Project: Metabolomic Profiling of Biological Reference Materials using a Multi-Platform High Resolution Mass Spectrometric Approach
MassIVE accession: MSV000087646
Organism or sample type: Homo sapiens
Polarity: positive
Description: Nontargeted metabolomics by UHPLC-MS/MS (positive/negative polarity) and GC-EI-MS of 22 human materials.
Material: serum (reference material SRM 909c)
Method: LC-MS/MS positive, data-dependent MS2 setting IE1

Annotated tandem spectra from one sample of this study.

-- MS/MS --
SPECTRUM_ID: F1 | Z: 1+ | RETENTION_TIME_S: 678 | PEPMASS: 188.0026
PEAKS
{117.057, 72}
{125.015, 37} (C7H6Cl+ (CH2ClN lost))
{152.026, 100} (C8H7ClN+ (HCl lost))
{188.003, 5} (C8H8Cl2N+ (precursor))
Interpretation: Ion formula C8H8Cl2N+; adduct and structure open. (p = 0.99)

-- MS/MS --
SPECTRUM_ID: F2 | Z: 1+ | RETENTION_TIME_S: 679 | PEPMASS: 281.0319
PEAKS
{164.026, 10} (C9H7ClN+ (C3H3NO4 lost))
{166.005, 7} (C8H5ClNO+ (C4H5NO3 lost))
{191.036, 8} (C10H8ClN2+ (C2H2O4 lost))
{192.021, 100} (C10H7ClNO+ (C2H3NO3 lost))
{207.031, 32} (C10H8ClN2O+ (C2H2O3 lost))
{208.016, 26} (C10H7ClNO2+ (C2H3NO2 lost))
{209.048, 15} (C10H10ClN2O+ (C2O3 lost))
{235.026, 10} (C11H8ClN2O2+ (CH2O2 lost))
{235.064, 6}
{236.011, 50} (C11H7ClNO3+ (CH3NO lost))
{253.039, 4}
Interpretation: Ion formula C12H10ClN2O4+; adduct and structure open. (p = 1.00).
Candidates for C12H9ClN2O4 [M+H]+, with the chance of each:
O=C1NC2(C(=O)O)CCC(=O)N2c2ccc(Cl)cc21 10%
other 90%

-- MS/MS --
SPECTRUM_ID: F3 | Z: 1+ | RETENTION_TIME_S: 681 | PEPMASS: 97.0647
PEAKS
{53.003, 1}
{53.039, 4} (C4H5+ (C2H4O lost))
{55.018, 8} (C3H3O+ (C3H6 lost))
{55.055, 39} (C4H7+ (C2H2O lost))
{55.935, 10}
{56.050, 2}
{67.054, 5} (C5H7+ (CH2O lost))
{69.034, 5} (C4H5O+ (C2H4 lost))
{69.070, 17} (C5H9+ (CO lost))
{79.054, 19} (C6H7+ (H2O lost))
{95.049, 2}
{97.065, 100} (C6H9O+ (precursor))
Interpretation: Ion formula C6H9O+; adduct and structure open. (p = 1.00)

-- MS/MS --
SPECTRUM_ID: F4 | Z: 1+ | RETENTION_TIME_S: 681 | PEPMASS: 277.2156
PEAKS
{81.070, 12} (C6H9+ (C12H20O2 lost))
{93.070, 12} (C7H9+ (C11H20O2 lost))
{95.086, 16} (C7H11+ (C11H18O2 lost))
{107.086, 13} (C8H11+ (C10H18O2 lost))
{109.102, 5} (C8H13+ (C10H16O2 lost))
{121.101, 16} (C9H13+ (C9H16O2 lost))
{133.101, 6} (C10H13+ (C8H16O2 lost))
{135.117, 22} (C10H15+ (C8H14O2 lost))
{145.100, 6} (C11H13+ (C7H16O2 lost))
{149.133, 17} (C11H17+ (C7H12O2 lost))
{235.169, 5} (C15H23O2+ (C3H6 lost))
{241.195, 6} (C18H25+ (2 H2O lost))
{259.207, 15}
{277.216, 100} (C18H29O2+ (precursor))
Interpretation: Ion formula C18H29O2+; adduct and structure open. Likely class: Fatty Acyls. (p = 1.00)

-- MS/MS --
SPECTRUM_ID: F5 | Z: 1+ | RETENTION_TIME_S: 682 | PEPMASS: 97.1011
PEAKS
{53.003, 5}
{53.039, 10} (C4H5+ (C3H8 lost))
{55.018, 17}
{55.055, 100} (C4H7+ (C3H6 lost))
{55.935, 30}
{56.050, 10}
{56.965, 14}
{67.054, 10} (C5H7+ (C2H6 lost))
{69.034, 15}
{69.044, 4}
{69.070, 52} (C5H9+ (C2H4 lost))
{72.937, 5}
{79.054, 60}
{95.049, 6}
Interpretation: Ion formula C7H13+; adduct and structure open. May be an in-source fragment. (p = 0.94)

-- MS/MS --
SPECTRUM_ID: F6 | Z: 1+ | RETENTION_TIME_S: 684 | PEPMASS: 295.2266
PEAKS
{67.054, 16} (C5H7+)
{81.070, 27} (C6H9+)
{93.070, 16} (C7H9+)
{95.085, 24} (C7H11+)
{107.086, 18} (C8H11+ (C10H20O3 lost))
{109.101, 45} (C8H13+ (C10H18O3 lost))
{121.101, 27} (C9H13+ (C9H18O3 lost))
{123.117, 31} (C9H15+ (C9H16O3 lost))
{135.117, 24} (C10H15+ (C8H16O3 lost))
{149.133, 13} (C11H17+ (C7H14O3 lost))
{214.074, 13}
{259.206, 27} (C18H27O+ (2 H2O lost))
{277.216, 100} (C18H29O2+ (H2O lost))
{295.227, 23} (C18H31O3+ (precursor))
Interpretation: Ion formula C18H31O3+; adduct and structure open. (p = 1.00)

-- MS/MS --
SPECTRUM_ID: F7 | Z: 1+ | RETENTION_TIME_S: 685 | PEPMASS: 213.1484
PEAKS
{71.049, 11} (C4H7O+ (C8H14O2 lost))
{81.070, 8} (C6H9+ (C6H12O3 lost))
{87.044, 5} (C4H7O2+ (C8H14O lost))
{88.076, 22}
{92.079, 6}
{93.070, 5} (C7H9+ (C5H12O3 lost))
{97.065, 31} (C6H9O+ (C6H12O2 lost))
{97.101, 14} (C7H13+ (C5H8O3 lost))
{109.101, 9} (C8H13+ (C4H8O3 lost))
{125.096, 13} (C8H13O+ (C4H8O2 lost))
{159.118, 4} (C12H15+ (3 H2O lost))
{177.127, 5} (C12H17O+ (2 H2O lost))
{195.138, 43} (C12H19O2+ (H2O lost))
{213.147, 100} (C12H21O3+ (precursor))
Interpretation: Ion formula C12H21O3+; adduct and structure open. (p = 1.00)

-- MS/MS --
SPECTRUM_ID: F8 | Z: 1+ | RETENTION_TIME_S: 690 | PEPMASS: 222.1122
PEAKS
{149.023, 46} (C8H5O3+ (C4H11N lost))
{181.072, 1}
{184.052, 3}
{186.050, 2}
{194.032, 2}
{222.112, 100} (C12H16NO3+ (precursor))
Interpretation: Ion formula C12H16NO3+; adduct and structure open. (p = 0.96)
